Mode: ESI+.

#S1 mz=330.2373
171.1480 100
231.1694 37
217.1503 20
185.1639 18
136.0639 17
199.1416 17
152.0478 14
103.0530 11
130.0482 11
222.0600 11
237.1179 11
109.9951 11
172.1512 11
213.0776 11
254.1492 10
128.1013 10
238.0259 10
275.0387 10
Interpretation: Ion formula C16H32N3O4+; adduct and structure open. Observed at 197 s.
Peaks:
m/z 254.1492 C14H22O4+•
m/z 231.1694 C11H23N2O3+ (C5H9NO lost)
m/z 185.1639 C10H21N2O+
m/z 171.1480 C9H19N2O+
m/z 152.0478 C11H6N+
m/z 103.0530 C8H7+
Chance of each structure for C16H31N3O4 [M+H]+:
Val-Val-Ile, CCC(C)C(NC(=O)C(NC(=O)C(N)C(C)C)C(C)C)C(=O)O 34%
COC(=O)C(NC(=O)C(NC(=O)C(N)C(C)C)C(C)C)C(C)C 5%
something else 61%

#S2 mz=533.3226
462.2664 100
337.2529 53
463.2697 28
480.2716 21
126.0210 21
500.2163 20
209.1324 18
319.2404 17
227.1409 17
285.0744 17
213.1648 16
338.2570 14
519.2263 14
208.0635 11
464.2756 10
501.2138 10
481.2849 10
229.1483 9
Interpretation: Tentative: Taurocholic acid (C26H45NO7S, [M+NH4]+), CC(CCC(=O)NCCS(=O)(=O)O)C1CCC2C3C(O)CC4CC(O)CCC4(C)C3CC(O)C12C, or a close isomer. Observed at 352 s.
Peaks:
m/z 462.2664 C26H40NO4S+ (H9NO3 lost)
m/z 337.2529 C21H37OS+
m/z 227.1409 C16H19O+
m/z 209.1324 C16H17+
m/z 208.0635 C7H14NO4S+
m/z 126.0210 C2H8NO3S+

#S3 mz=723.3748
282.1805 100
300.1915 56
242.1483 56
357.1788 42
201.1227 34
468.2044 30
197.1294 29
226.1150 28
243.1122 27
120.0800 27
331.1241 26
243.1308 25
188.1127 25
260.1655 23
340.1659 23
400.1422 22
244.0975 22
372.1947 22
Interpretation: Best formula C40H47FN8O4 as [M+H]+; not identified further. Observed at 289 s.
Peaks:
m/z 260.1655 C13H23FNO3+
m/z 242.1483 C11H20N3O3+
m/z 201.1227 C9H17N2O3+
m/z 197.1294 C7H18FN2O3+
m/z 188.1127 C6H14N5O2+
m/z 120.0800 C8H10N+

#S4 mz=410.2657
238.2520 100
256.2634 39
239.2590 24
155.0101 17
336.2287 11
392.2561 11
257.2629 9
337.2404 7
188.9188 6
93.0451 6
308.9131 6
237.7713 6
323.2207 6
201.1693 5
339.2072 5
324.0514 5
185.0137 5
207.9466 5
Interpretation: Best ion formula, uncertain: C19H41NO6P+. Observed at 486 s.
Peaks:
m/z 392.2561 C19H39NO5P+ (H2O lost)
m/z 339.2072 C19H32O3P+ (H9NO3 lost)
m/z 336.2287 C16H35NO4P+ (C3H6O2 lost)
m/z 256.2634 C16H34NO+
m/z 238.2520 C16H32N+
m/z 155.0101 C3H8O5P+

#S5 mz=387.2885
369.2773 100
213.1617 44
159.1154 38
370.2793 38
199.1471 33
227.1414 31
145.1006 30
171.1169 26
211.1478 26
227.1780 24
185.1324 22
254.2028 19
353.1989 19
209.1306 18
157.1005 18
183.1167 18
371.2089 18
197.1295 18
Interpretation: Ion formula C25H39O3+; adduct and structure open. Class: Steroids and steroid derivatives. Observed at 467 s.
Peaks:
m/z 369.2773 C25H37O2+ (H2O lost)
m/z 254.2028 C19H26+•
m/z 227.1780 C17H23+
m/z 227.1414 C16H19O+
m/z 213.1617 C16H21+
m/z 211.1478 C16H19+
m/z 209.1306 C16H17+
m/z 199.1471 C15H19+
m/z 185.1324 C14H17+
m/z 183.1167 C14H15+
m/z 171.1169 C13H15+
m/z 159.1154 C12H15+
m/z 157.1005 C12H13+
m/z 145.1006 C11H13+

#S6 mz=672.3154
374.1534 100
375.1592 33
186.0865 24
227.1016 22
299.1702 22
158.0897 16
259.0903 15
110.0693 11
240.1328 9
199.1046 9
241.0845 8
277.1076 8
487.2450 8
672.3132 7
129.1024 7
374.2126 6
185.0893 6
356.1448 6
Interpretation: Likely formula C28H45N7O12 ([M+H]+, ion C28H46N7O12+). Observed at 159 s.
Peaks:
m/z 672.3132 precursor
m/z 487.2450 C19H39N2O12+
m/z 259.0903 C10H15N2O6+
m/z 241.0845 C15H13O3+
m/z 240.1328 C11H18N3O3+
m/z 186.0865 C7H12N3O3+

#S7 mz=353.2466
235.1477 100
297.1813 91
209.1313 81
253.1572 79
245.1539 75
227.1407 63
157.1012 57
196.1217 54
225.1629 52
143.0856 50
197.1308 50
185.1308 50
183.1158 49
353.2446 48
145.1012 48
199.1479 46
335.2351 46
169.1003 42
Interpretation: Ion formula C24H33O2+; adduct and structure open. Class: Steroids and steroid derivatives. Possibly formed in the source. Observed at 382 s.
Peaks:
m/z 353.2446 precursor
m/z 335.2351 C24H31O+ (H2O lost)
m/z 253.1572 C18H21O+
m/z 235.1477 C18H19+
m/z 227.1407 C16H19O+
m/z 225.1629 C17H21+
m/z 209.1313 C16H17+
m/z 199.1479 C15H19+
m/z 197.1308 C15H17+
m/z 185.1308 C14H17+
m/z 183.1158 C14H15+
m/z 169.1003 C13H13+
m/z 157.1012 C12H13+
m/z 145.1012 C11H13+
m/z 143.0856 C11H11+

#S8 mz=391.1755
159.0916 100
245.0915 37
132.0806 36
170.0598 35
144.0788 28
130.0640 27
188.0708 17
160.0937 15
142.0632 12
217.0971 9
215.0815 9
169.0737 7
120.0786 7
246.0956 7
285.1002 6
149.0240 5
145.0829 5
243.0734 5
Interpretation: Neutral formula C22H22N4O3 ([M+H]+); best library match H-trp-trp-oh, SMILES NC(Cc1c[nH]c2ccccc12)C(=O)NC(Cc1c[nH]c2ccccc12)C(=O)O. Observed at 265 s.
Peaks:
m/z 285.1002 C19H13N2O+
m/z 245.0915 C13H13N2O3+
m/z 217.0971 C12H13N2O2+
m/z 215.0815 C12H11N2O2+
m/z 170.0598 C11H8NO+
m/z 159.0916 C10H11N2+ tryptophan immonium
m/z 132.0806 C9H10N+ (*Cc1c[nH]c2ccccc12)
m/z 130.0640 C9H8N+ indolylmethyl (quinolinium)

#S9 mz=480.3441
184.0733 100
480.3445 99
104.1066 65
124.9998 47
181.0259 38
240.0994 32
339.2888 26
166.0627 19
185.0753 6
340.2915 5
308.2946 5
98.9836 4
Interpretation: Likely formula C24H50NO6P ([M+H]+, ion C24H51NO6P+). Observed at 535 s.
Peaks:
m/z 480.3445 precursor
m/z 339.2888 C21H39O3+
m/z 308.2946 C20H38NO+
m/z 184.0733 C5H15NO4P+
m/z 181.0259 C5H10O5P+
m/z 166.0627 C5H13NO3P+
m/z 124.9998 C2H6O4P+
m/z 104.1066 C5H14NO+
m/z 98.9836 H4O4P+

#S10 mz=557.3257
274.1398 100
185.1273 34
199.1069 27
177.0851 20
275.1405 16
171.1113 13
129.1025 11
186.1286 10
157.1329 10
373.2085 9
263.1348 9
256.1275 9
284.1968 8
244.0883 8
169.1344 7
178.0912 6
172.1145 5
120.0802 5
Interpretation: Likely formula C25H44N6O8 ([M+H]+, ion C25H45N6O8+). Observed at 191 s.
Peaks:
m/z 256.1275 C11H18N3O4+
m/z 199.1069 C9H15N2O3+
m/z 185.1273 C9H17N2O2+
m/z 171.1113 C8H15N2O2+
m/z 157.1329 C8H17N2O+
m/z 120.0802 C8H10N+

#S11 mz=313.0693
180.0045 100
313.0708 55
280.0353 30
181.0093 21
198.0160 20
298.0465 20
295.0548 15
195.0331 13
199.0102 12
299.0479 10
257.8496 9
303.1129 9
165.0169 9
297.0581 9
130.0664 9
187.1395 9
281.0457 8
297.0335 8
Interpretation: Ion formula C17H13O6+; adduct and structure open. Observed at 360 s.
Peaks:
m/z 313.0708 precursor
m/z 298.0465 C16H10O6+•
m/z 198.0160 C8H6O6+•
m/z 165.0169 C8H5O4+
Chance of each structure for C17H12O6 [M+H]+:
Betavulgarin, COc1c2c(cc3occ(-c4ccccc4O)c(=O)c13)OCO2 28%
Irisone A, COc1ccccc1-c1coc2cc3c(c(O)c2c1=O)OCO3 9%
something else 63%

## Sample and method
Species: Mus musculus
MS platform: maXis
Preparation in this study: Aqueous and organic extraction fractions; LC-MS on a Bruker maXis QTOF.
Extract: aqueous
Project: Mouse dataset
Keywords: Mouse
